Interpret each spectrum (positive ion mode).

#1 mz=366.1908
strong (>30%): 285.149 [C18H21O3+ (loss of CH7NO3)] 303.159 [C18H23O4+ (loss of CH5NO2)] 313.143 [C19H21O4+ (loss of 2 H2O + NH3)] 331.154 [C19H23O5+ (loss of H2O + NH3)] 349.165 [C19H25O6+ (loss of NH3)]
medium (5-30%): 133.065 [C9H9O+] 133.101 [C10H13+] 171.117 [C13H15+ (loss of C6H13NO6)] 239.143 [C17H19O+ (loss of C2H9NO5)] 241.159 [C17H21O+ (loss of C2H7NO5)] 243.138 [C16H19O2+ (loss of C3H9NO4)] 257.153 [C17H21O2+ (loss of C2H7NO4)] 267.138 [C18H19O2+ (loss of CH9NO4)] 271.133 [C17H19O3+ (loss of C2H9NO3)] 285.184 289.143 [C17H21O4+ (loss of C2H7NO2)] 313.180 331.191 343.112 349.128 349.202 366.193 [C19H28NO6+ (precursor)]
Best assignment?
C19H28NO6+; most likely C19H24O6 as [M+NH4]+. No structure assigned. Retention 397 s.

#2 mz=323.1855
strong (>30%): 235.133 [C14H19O3+ (loss of C4H8O2)] 323.185 [C18H27O5+ (precursor)]
medium (5-30%): 97.028 [C5H5O2+] 123.117 [C9H15+] 151.075 [C9H11O2+ (loss of C9H16O3)] 175.112 [C12H15O+ (loss of C6H12O4)] 179.070 [C10H11O3+ (loss of C8H16O2)] 189.127 [C13H17O+ (loss of C5H10O4)] 207.138 [C13H19O2+ (loss of C5H8O3)] 217.123 [C14H17O2+ (loss of C4H10O3)] 305.175 [C18H25O4+ (loss of H2O)]
weak (<5%): 83.049 101.023 [C4H5O3+] 125.096 161.096 287.164
What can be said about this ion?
Composition C18H27O5+; not identified further. Retention 384 s.

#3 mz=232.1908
strong (>30%): 88.076 [C4H10NO+ (loss of C8H16O2)] 106.086 [C4H12NO2+ (loss of C8H14O)] 171.138 [C10H19O2+ (loss of C2H7NO)]
medium (5-30%): 165.091 232.191 [C12H26NO3+ (precursor)]
weak (<5%): 137.096 197.117 214.180 [C12H24NO2+ (loss of H2O)]
Best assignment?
Composition C12H26NO3+; not identified further. Class: Fatty Acyls. Retention 395 s.

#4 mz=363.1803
strong (>30%): 81.070 [C6H9+] 107.085 [C8H11+] 171.117 [C13H15+ (loss of C7H12O6)] 271.170 [C18H23O2+ (loss of C2H4O4)] 281.154 [C19H21O2+ (loss of CH6O4)] 299.165 [C19H23O3+ (loss of CH2O2 + H2O)] 317.175 [C19H25O4+ (loss of CH2O2)] 327.159 [C20H23O4+ (loss of 2 H2O)] 345.171 [C20H25O5+ (loss of H2O)] 363.180 [C20H27O6+ (precursor)]
medium (5-30%): 93.070 [C7H9+] 97.065 [C6H9O+] 119.086 [C9H11+] 121.101 [C9H13+] 133.101 [C10H13+] 157.101 [C12H13+] 161.096 [C11H13O+] 225.128 [C16H17O+ (loss of C4H10O5)] 239.143 [C17H19O+ (loss of C3H8O5)] 243.138 [C16H19O2+ (loss of C4H8O4)] 257.154 [C17H21O2+ (loss of C3H6O4)] 285.149 [C18H21O3+ (loss of C2H6O3)]
Annotation?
Composition C20H27O6+; not identified further. Retention 385 s.

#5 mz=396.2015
strong (>30%): 297.149 [C19H21O3+ (loss of CH9NO4)] 315.159 [C19H23O4+ (loss of CH7NO3)] 333.170 [C19H25O5+ (loss of CH5NO2)] 343.154 [C20H23O5+ (loss of 2 H2O + NH3)] 361.165 [C20H25O6+ (loss of H2O + NH3)] 379.176 [C20H27O7+ (loss of NH3)]
medium (5-30%): 171.117 [C13H15+] 255.138 [C17H19O2+ (loss of C3H11NO5)] 269.154 [C18H21O2+ (loss of C2H9NO5)] 271.169 [C18H23O2+ (loss of C2H7NO5)] 273.149 [C17H21O3+ (loss of C3H9NO4)] 287.164 [C18H23O3+ (loss of C2H7NO4)] 299.164 [C19H23O3+ (loss of CH7NO4)] 301.144 [C18H21O4+ (loss of C2H9NO3)] 315.123 [C18H19O5+ (loss of C2H11NO2)] 319.154 [C18H23O5+ (loss of C2H7NO2)] 325.144 [C20H21O4+ (loss of H9NO3)] 333.133 [C18H21O6+ (loss of C2H9NO)] 343.191 361.127 379.137 396.206 [C20H30NO7+ (precursor)]
Which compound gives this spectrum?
C20H30NO7+; most likely C20H26O7 as [M+NH4]+. No structure assigned. Retention 372 s.

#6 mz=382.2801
strong (>30%): 115.075 [C6H11O2+]
medium (5-30%): 97.065 [C6H9O+] 117.091 [C6H13O2+] 255.138 273.149 283.133 301.144 301.180 319.155 329.139 329.175 347.149 347.186 365.160 365.198
weak (<5%): 121.101 159.117 [C12H15+] 173.117 [C9H17O3+] 175.133 [C9H19O3+] 283.170 287.165 311.165
Annotation?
C18H40NO7+; most likely C18H36O7 as [M+NH4]+. No structure assigned. Retention 396 s.

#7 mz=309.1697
strong (>30%): 95.049 [C6H7O+] 101.060 [C5H9O2+] 102.063 105.070 [C8H9+] 107.086 [C8H11+] 119.086 [C9H11+ (loss of C8H14O5)] 123.080 [C8H11O+ (loss of C9H14O4)] 133.101 [C10H13+ (loss of C7H12O5)] 135.080 [C9H11O+ (loss of C8H14O4)] 145.101 [C11H13+ (loss of C6H12O5)] 157.101 [C12H13+ (loss of C5H12O5)] 159.117 [C12H15+ (loss of C5H10O5)] 161.096 [C11H13O+ (loss of C6H12O4)] 171.117 [C13H15+ (loss of C4H10O5)] 185.133 [C14H17+ (loss of C3H8O5)] 227.143 [C16H19O+ (loss of CH6O4)] 231.102 [C14H15O3+ (loss of C3H10O2)] 245.154 [C16H21O2+ (loss of CH2O2 + H2O)] 255.138 [C17H19O2+ (loss of 3 H2O)] 273.149 [C17H21O3+ (loss of 2 H2O)] 291.159 [C17H23O4+ (loss of H2O)] 309.170 [C17H25O5+ (precursor)]
What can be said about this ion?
C17H25O5+; most likely C17H24O5 as [M+H]+. No structure assigned. Retention 392 s.

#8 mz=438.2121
strong (>30%): 339.159 [C21H23O4+ (loss of CH9NO4)] 357.170 [C21H25O5+ (loss of CH7NO3)] 375.181 [C21H27O6+ (loss of CH5NO2)] 385.164 [C22H25O6+ (loss of 2 H2O + NH3)] 385.203 403.175 [C22H27O7+ (loss of H2O + NH3)] 403.215 421.188
medium (5-30%): 93.070 [C7H9+] 107.086 [C8H11+] 119.085 [C9H11+] 147.081 [C10H11O+] 269.154 [C18H21O2+ (loss of C4H11NO6)] 293.154 [C20H21O2+ (loss of C2H11NO6)] 297.149 [C19H21O3+ (loss of C3H11NO5)] 311.165 [C20H23O3+ (loss of C2H9NO5)] 329.175 [C20H25O4+ (loss of C2H7NO4)] 339.197 343.154 [C20H23O5+ (loss of C2H9NO3)] 357.207 367.151 367.194
Identity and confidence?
C22H32NO8+; most likely C22H28O8 as [M+NH4]+. No structure assigned. Retention 398 s.

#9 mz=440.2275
strong (>30%): 99.044 [C5H7O2+] 313.144 [C19H21O4+ (loss of C3H13NO4)] 313.181 [C20H25O3+ (loss of C2H9NO5)] 331.154 [C19H23O5+ (loss of C3H11NO3)] 341.139 [C20H21O5+ (loss of C2H13NO3)] 341.175 [C21H25O4+ (loss of CH9NO4)] 359.149 [C20H23O6+ (loss of C2H11NO2)] 359.186 [C21H27O5+ (loss of CH7NO3)] 369.170 [C22H25O5+ (loss of H9NO3)] 377.160 [C20H25O7+ (loss of C2H9NO)] 377.197 [C21H29O6+ (loss of CH5NO2)] 387.143 387.181 [C22H27O6+ (loss of 2 H2O + NH3)] 405.153 405.192 [C22H29O7+ (loss of H2O + NH3)] 423.156
medium (5-30%): 109.065 [C7H9O+] 145.101 [C11H13+] 271.133 299.165 [C19H23O3+ (loss of C3H11NO5)] 315.160 [C19H23O4+ (loss of C3H11NO4)] 423.207
Best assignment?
C22H34NO8+; most likely C22H30O8 as [M+NH4]+. No structure assigned. Retention 371 s.

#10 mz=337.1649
strong (>30%): 123.117 [C9H15+]
medium (5-30%): 81.070 [C6H9+] 83.049 [C5H7O+] 101.060 [C5H9O2+] 107.086 [C8H11+] 121.101 [C9H13+] 133.101 [C10H13+] 145.101 [C11H13+ (loss of C7H12O6)] 157.101 [C12H13+ (loss of C6H12O6)] 159.117 [C12H15+ (loss of C6H10O6)] 171.117 [C13H15+ (loss of C5H10O6)] 231.138 [C15H19O2+ (loss of C3H6O4)] 245.154 [C16H21O2+ (loss of C2H4O4)] 255.138 [C17H19O2+ (loss of CH6O4)] 259.133 [C16H19O3+ (loss of C2H6O3)] 273.149 [C17H21O3+ (loss of CH2O2 + H2O)] 291.159 [C17H23O4+ (loss of CH2O2)] 301.144 [C18H21O4+ (loss of 2 H2O)] 301.180 319.154 [C18H23O5+ (loss of H2O)] 319.191 337.164 [C18H25O6+ (precursor)]
Best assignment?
Composition C18H25O6+; not identified further. Retention 393 s.

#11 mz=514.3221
strong (>30%): 89.060 [C4H9O2+] 99.044 [C5H7O2+] 133.086 [C6H13O3+]
medium (5-30%): 81.070 [C6H9+] 87.044 [C4H7O2+] 99.081 [C6H11O+] 143.107 [C8H15O2+] 177.112 [C8H17O4+] 215.127 [C11H19O4+] 231.159 [C12H23O4+] 259.154 [C13H23O5+] 303.181 347.207 497.297 [C23H45O11+ (loss of NH3)]
weak (<5%): 117.055 [C5H9O3+] 131.070 143.070 151.096 187.133 195.122
Identity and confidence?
C23H48NO11+; most likely C23H44O11 as [M+NH4]+. No structure assigned. Retention 394 s.

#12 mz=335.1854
strong (>30%): 107.086 [C8H11+] 133.101 [C10H13+] 145.101 [C11H13+ (loss of C8H14O5)] 147.117 [C11H15+ (loss of C8H12O5)] 159.117 [C12H15+ (loss of C7H12O5)] 171.117 [C13H15+ (loss of C6H12O5)] 271.133 [C17H19O3+ (loss of C2H8O2)] 271.169 [C18H23O2+ (loss of CH2O2 + H2O)] 289.144 [C17H21O4+ (loss of C2H6O)] 299.165 [C19H23O3+ (loss of 2 H2O)] 317.138 317.175 [C19H25O4+ (loss of H2O)] 335.186 [C19H27O5+ (precursor)]
medium (5-30%): 93.070 [C7H9+] 95.086 [C7H11+] 105.070 [C8H9+] 109.065 [C7H9O+] 119.086 [C9H11+] 157.101 [C12H13+ (loss of C7H14O5)] 229.123 [C15H17O2+ (loss of C4H10O3)] 243.138 [C16H19O2+ (loss of C3H8O3)] 289.180 [C18H25O3+ (loss of CH2O2)]
Identity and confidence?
Composition C19H27O5+; not identified further. Retention 397 s.

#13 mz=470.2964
strong (>30%): 89.060 [C4H9O2+] 99.044 [C5H7O2+] 133.086 [C6H13O3+]
medium (5-30%): 81.070 [C6H9+] 87.044 [C4H7O2+] 99.080 [C6H11O+] 107.086 [C8H11+] 117.055 [C5H9O3+] 143.107 [C8H15O2+] 177.112 [C8H17O4+] 215.128 [C11H19O4+] 259.155 303.181 371.188 389.153 389.202 399.181 407.164 417.195 435.162 435.213 453.269 [C21H41O10+ (loss of NH3)]
Which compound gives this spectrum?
C21H44NO10+; most likely C21H40O10 as [M+NH4]+. No structure assigned. Retention 387 s.

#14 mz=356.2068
strong (>30%): 275.164 [C17H23O3+ (loss of CH7NO3)] 293.139 [C16H21O5+ (loss of C2H9NO)] 303.159 [C18H23O4+ (loss of 2 H2O + NH3)] 321.133 321.170 [C18H25O5+ (loss of H2O + NH3)] 339.143 339.181 [C18H27O6+ (loss of NH3)]
medium (5-30%): 93.010 93.070 [C7H9+] 107.086 [C8H11+] 119.085 [C9H11+] 121.101 [C9H13+] 137.037 229.123 [C15H17O2+ (loss of C3H13NO4)] 229.159 [C16H21O+ (loss of C2H9NO5)] 243.138 [C16H19O2+ (loss of C2H11NO4)] 257.154 [C17H21O2+ (loss of CH9NO4)] 261.149 [C16H21O3+ (loss of C2H9NO3)] 275.128 [C16H19O4+ (loss of C2H11NO2)] 285.149 [C18H21O3+ (loss of H9NO3)] 293.174 [C17H25O4+ (loss of CH5NO2)] 339.055
What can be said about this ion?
C18H30NO6+; most likely C18H26O6 as [M+NH4]+. No structure assigned. Retention 390 s.

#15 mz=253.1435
strong (>30%): 107.086 [C8H11+ (loss of C6H10O4)] 123.080 [C8H11O+ (loss of C6H10O3)] 133.101 [C10H13+ (loss of C4H8O4)] 147.117 [C11H15+ (loss of C3H6O4)] 175.112 [C12H15O+ (loss of C2H6O3)] 189.127 [C13H17O+ (loss of CH2O2 + H2O)] 193.122 [C12H17O2+ (loss of C2H4O2)] 207.138 [C13H19O2+ (loss of CH2O2)] 217.123 [C14H17O2+ (loss of 2 H2O)] 235.133 [C14H19O3+ (loss of H2O)] 253.143 [C14H21O4+ (precursor)]
medium (5-30%): 93.070 [C7H9+ (loss of C7H12O4)] 97.065 [C6H9O+ (loss of C8H12O3)] 105.070 [C8H9+ (loss of C6H12O4)] 111.081 [C7H11O+ (loss of C7H10O3)] 119.086 [C9H11+ (loss of C5H10O4)] 121.101 [C9H13+ (loss of C5H8O4)] 125.096 [C8H13O+ (loss of C6H8O3)] 135.081 [C9H11O+ (loss of C5H10O3)] 149.096 [C10H13O+ (loss of C4H8O3)] 157.101 [C12H13+ (loss of C2H8O4)] 235.168
What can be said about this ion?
C14H21O4+; most likely C14H20O4 as [M+H]+. No structure assigned. Retention 371 s.

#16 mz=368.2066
strong (>30%): 287.128 [C17H19O4+ (loss of C2H11NO2)] 287.164 [C18H23O3+ (loss of CH7NO3)] 305.138 [C17H21O5+ (loss of C2H9NO)] 305.175 [C18H25O4+ (loss of CH5NO2)] 315.159 [C19H23O4+ (loss of 2 H2O + NH3)] 333.133 333.170 [C19H25O5+ (loss of H2O + NH3)] 351.144 351.181 [C19H27O6+ (loss of NH3)]
medium (5-30%): 107.086 [C8H11+] 171.117 [C13H15+ (loss of C6H15NO6)] 185.132 [C14H17+ (loss of C5H13NO6)] 231.138 [C15H19O2+ (loss of C4H11NO4)] 245.154 [C16H21O2+ (loss of C3H9NO4)] 259.133 [C16H19O3+ (loss of C3H11NO3)] 259.169 [C17H23O2+ (loss of C2H7NO4)] 269.118 [C17H17O3+ (loss of C2H13NO3)] 269.154 [C18H21O2+ (loss of CH9NO4)] 273.149 [C17H21O3+ (loss of C2H9NO3)] 297.148 [C19H21O3+ (loss of H9NO3)] 315.123 368.210 [C19H30NO6+ (precursor)]
What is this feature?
C19H30NO6+; most likely C19H26O6 as [M+NH4]+. No structure assigned. Retention 374 s.

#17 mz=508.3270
strong (>30%): 110.097 [C7H12N+] 490.317 [C28H44NO6+ (loss of H2O)] 508.328 [C28H46NO7+ (precursor)]
medium (5-30%): 81.070 [C6H9+] 87.044 [C4H7O2+] 89.060 93.070 [C7H9+] 119.085 [C9H11+] 133.086 434.326 [C26H44NO4+ (loss of C2H2O3)] 455.214 472.306 [C28H42NO5+ (loss of 2 H2O)] 473.167 473.222
weak (<5%): 95.049 [C6H7O+] 95.086 [C7H11+] 102.068 107.086 [C8H11+] 109.065 [C7H9O+] 427.222 445.180 491.182
Identity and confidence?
Composition C28H46NO7+; not identified further. Retention 373 s.

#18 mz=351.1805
strong (>30%): 81.070 [C6H9+] 95.086 [C7H11+] 105.070 [C8H9+] 107.086 [C8H11+] 109.065 [C7H9O+] 119.086 [C9H11+] 121.101 [C9H13+] 123.081 [C8H11O+] 133.101 [C10H13+] 135.081 [C9H11O+] 145.101 [C11H13+] 157.101 [C12H13+ (loss of C7H14O6)] 159.117 [C12H15+ (loss of C7H12O6)] 171.117 [C13H15+ (loss of C6H12O6)] 227.143 [C16H19O+ (loss of C3H8O5)] 269.154 [C18H21O2+ (loss of CH6O4)] 287.164 [C18H23O3+ (loss of CH2O2 + H2O)] 315.159 [C19H23O4+ (loss of 2 H2O)] 333.133 333.170 [C19H25O5+ (loss of H2O)] 334.171 351.181 [C19H27O6+ (precursor)]
Annotation?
Composition C19H27O6+; not identified further. Retention 376 s.

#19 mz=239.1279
strong (>30%): 85.029 [C4H5O2+ (loss of C9H14O2)] 93.070 [C7H9+ (loss of C6H10O4)] 95.086 [C7H11+ (loss of C6H8O4)] 97.065 [C6H9O+ (loss of C7H10O3)] 107.086 [C8H11+ (loss of C5H8O4)] 119.086 [C9H11+ (loss of C4H8O4)] 121.101 [C9H13+ (loss of C4H6O4)] 125.096 [C8H13O+ (loss of C5H6O3)] 133.101 [C10H13+ (loss of C3H6O4)] 137.096 [C9H13O+ (loss of C4H6O3)] 147.117 [C11H15+ (loss of C2H4O4)] 153.091 [C9H13O2+ (loss of C4H6O2)] 161.096 [C11H13O+ (loss of C2H6O3)] 163.075 [C10H11O2+ (loss of C3H8O2)] 175.112 [C12H15O+ (loss of CH2O2 + H2O)] 179.107 [C11H15O2+ (loss of C2H4O2)] 193.123 [C12H17O2+ (loss of CH2O2)] 203.107 [C13H15O2+ (loss of 2 H2O)] 221.117 [C13H17O3+ (loss of H2O)] 221.153 239.127 [C13H19O4+ (precursor)]
medium (5-30%): 139.075 [C8H11O2+ (loss of C5H8O2)]
What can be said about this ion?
C13H19O4+; most likely C13H18O4 as [M+H]+. No structure assigned. Retention 384 s.

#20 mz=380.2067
strong (>30%): 299.165 [C19H23O3+ (loss of CH7NO3)] 317.175 [C19H25O4+ (loss of CH5NO2)] 327.159 [C20H23O4+ (loss of 2 H2O + NH3)] 345.133 345.170 [C20H25O5+ (loss of H2O + NH3)] 363.143 363.181 [C20H27O6+ (loss of NH3)]
medium (5-30%): 99.044 [C5H7O2+] 107.086 [C8H11+] 133.101 [C10H13+] 253.159 [C18H21O+ (loss of C2H9NO5)] 257.154 [C17H21O2+ (loss of C3H9NO4)] 271.134 271.169 [C18H23O2+ (loss of C2H7NO4)] 281.153 [C19H21O2+ (loss of CH9NO4)] 285.149 [C18H21O3+ (loss of C2H9NO3)] 299.128 [C18H19O4+ (loss of C2H11NO2)] 303.160 [C18H23O4+ (loss of C2H7NO2)] 309.149 [C20H21O3+ (loss of H9NO3)] 317.138 [C18H21O5+ (loss of C2H9NO)] 327.123 380.212
Which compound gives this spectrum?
C20H30NO6+; most likely C20H26O6 as [M+NH4]+. No structure assigned. Retention 396 s.

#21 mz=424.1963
strong (>30%): 325.143 [C20H21O4+ (loss of CH9NO4)] 343.154 [C20H23O5+ (loss of CH7NO3)] 361.165 [C20H25O6+ (loss of CH5NO2)] 371.148 [C21H23O6+ (loss of 2 H2O + NH3)] 371.187 389.159 [C21H25O7+ (loss of H2O + NH3)] 389.199 407.170 [C21H27O8+ (loss of NH3)]
medium (5-30%): 255.138 [C17H19O2+ (loss of C4H11NO6)] 269.154 [C18H21O2+ (loss of C3H9NO6)] 297.149 [C19H21O3+ (loss of C2H9NO5)] 301.144 [C18H21O4+ (loss of C3H9NO4)] 311.128 [C19H19O4+ (loss of C2H11NO4)] 315.159 [C19H23O4+ (loss of C2H7NO4)] 325.180 329.138 [C19H21O5+ (loss of C2H9NO3)] 343.191 347.149 [C19H23O6+ (loss of C2H7NO2)] 353.140 353.177 407.209 424.193 [C21H30NO8+ (precursor)]
Which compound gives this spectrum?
C21H30NO8+; most likely C21H26O8 as [M+NH4]+. No structure assigned. Retention 375 s.

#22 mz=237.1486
strong (>30%): 237.149 [C14H21O3+ (precursor)]
medium (5-30%): 121.065 [C8H9O+ (loss of C6H12O2)] 131.086 [C10H11+ (loss of C4H10O3)] 135.081 [C9H11O+ (loss of C5H10O2)] 137.060 [C8H9O2+ (loss of C6H12O)] 159.117 [C12H15+ (loss of C2H6O3)] 163.075 [C10H11O2+ (loss of C4H10O)] 177.127 [C12H17O+ (loss of C2H4O2)] 181.086 [C10H13O3+ (loss of C4H8)] 219.138 [C14H19O2+ (loss of H2O)]
weak (<5%): 93.070 [C7H9+ (loss of C7H12O3)] 99.044 [C5H7O2+ (loss of C9H14O)] 107.086 [C8H11+ (loss of C6H10O3)] 109.065 [C7H9O+ (loss of C7H12O2)] 119.086 [C9H11+ (loss of C5H10O3)] 121.101 [C9H13+ (loss of C5H8O3)] 133.101 [C10H13+ (loss of C4H8O3)] 139.075 [C8H11O2+ (loss of C6H10O)] 161.096 [C11H13O+ (loss of C3H8O2)] 173.133 [C13H17+ (loss of CH2O2 + H2O)] 191.107 [C12H15O2+ (loss of C2H6O)] 191.143 [C13H19O+ (loss of CH2O2)]
What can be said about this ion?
C14H21O3+; most likely C14H20O3 as [M+H]+. No structure assigned. Retention 371 s.

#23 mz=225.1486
strong (>30%): 109.065 [C7H9O+ (loss of C6H12O2)] 165.127 [C11H17O+ (loss of C2H4O2)] 207.138 [C13H19O2+ (loss of H2O)] 225.148 [C13H21O3+ (precursor)]
medium (5-30%): 81.070 [C6H9+ (loss of C7H12O3)] 93.070 [C7H9+ (loss of C6H12O3)] 95.086 [C7H11+ (loss of C6H10O3)] 97.065 [C6H9O+ (loss of C7H12O2)] 105.070 [C8H9+ (loss of C5H12O3)] 107.086 [C8H11+ (loss of C5H10O3)] 119.086 [C9H11+ (loss of C4H10O3)] 121.101 [C9H13+ (loss of C4H8O3)] 123.080 [C8H11O+ (loss of C5H10O2)] 125.060 [C7H9O2+ (loss of C6H12O)] 133.101 [C10H13+ (loss of C3H8O3)] 147.117 [C11H15+ (loss of C2H6O3)] 149.096 [C10H13O+ (loss of C3H8O2)] 151.075 [C9H11O2+ (loss of C4H10O)] 161.133 [C12H17+ (loss of CH2O2 + H2O)] 165.091 [C10H13O2+ (loss of C3H8O)] 179.107 [C11H15O2+ (loss of C2H6O)] 189.127 [C13H17O+ (loss of 2 H2O)]
Annotation?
C13H21O3+; most likely C13H20O3 as [M+H]+. No structure assigned. Retention 392 s.

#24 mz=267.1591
strong (>30%): 151.075 [C9H11O2+ (loss of C6H12O2)] 189.128 [C13H17O+ (loss of C2H6O3)] 193.086 [C11H13O3+ (loss of C4H10O)] 203.143 [C14H19O+ (loss of CH2O2 + H2O)] 231.138 [C15H19O2+ (loss of 2 H2O)] 249.149 [C15H21O3+ (loss of H2O)] 267.159 [C15H23O4+ (precursor)]
medium (5-30%): 93.070 [C7H9+ (loss of C8H14O4)] 99.044 [C5H7O2+ (loss of C10H16O2)] 105.070 [C8H9+ (loss of C7H14O4)] 107.086 [C8H11+ (loss of C7H12O4)] 119.086 [C9H11+ (loss of C6H12O4)] 121.101 [C9H13+ (loss of C6H10O4)] 123.080 [C8H11O+ (loss of C7H12O3)] 133.101 [C10H13+ (loss of C5H10O4)] 145.101 [C11H13+ (loss of C4H10O4)] 147.117 [C11H15+ (loss of C4H8O4)] 161.096 [C11H13O+ (loss of C4H10O3)] 207.138 [C13H19O2+ (loss of C2H4O2)] 211.097 [C11H15O4+ (loss of C4H8)] 221.153 [C14H21O2+ (loss of CH2O2)] 249.112
Which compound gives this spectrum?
Composition C15H23O4+; not identified further. Retention 394 s.

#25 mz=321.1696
strong (>30%): 257.154 [C17H21O2+ (loss of CH2O2 + H2O)] 261.149 [C16H21O3+ (loss of C2H4O2)] 285.149 [C18H21O3+ (loss of 2 H2O)] 303.160 [C18H23O4+ (loss of H2O)] 321.170 [C18H25O5+ (precursor)]
medium (5-30%): 81.070 [C6H9+] 83.049 [C5H7O+] 107.086 [C8H11+] 109.065 [C7H9O+] 119.086 [C9H11+] 123.117 [C9H15+ (loss of C9H10O5)] 124.120 133.101 [C10H13+ (loss of C8H12O5)] 145.101 [C11H13+ (loss of C7H12O5)] 157.101 [C12H13+ (loss of C6H12O5)] 159.117 [C12H15+ (loss of C6H10O5)] 171.117 [C13H15+ (loss of C5H10O5)] 175.112 [C12H15O+ (loss of C6H10O4)] 197.133 [C15H17+ (loss of C3H8O5)] 243.138 [C16H19O2+ (loss of C2H6O3)] 275.164 [C17H23O3+ (loss of CH2O2)] 303.123
What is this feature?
Composition C18H25O5+; not identified further. Retention 390 s.

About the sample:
Source given for the study: environmental samples
MS platform: Q Exactive
Study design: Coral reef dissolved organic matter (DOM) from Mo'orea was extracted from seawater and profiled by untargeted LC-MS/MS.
Method: Q Exactive LC-MS/MS, PPL extract
Material: seawater DOM (PPL extract)
Setting: coral reef, Mo'orea
Title: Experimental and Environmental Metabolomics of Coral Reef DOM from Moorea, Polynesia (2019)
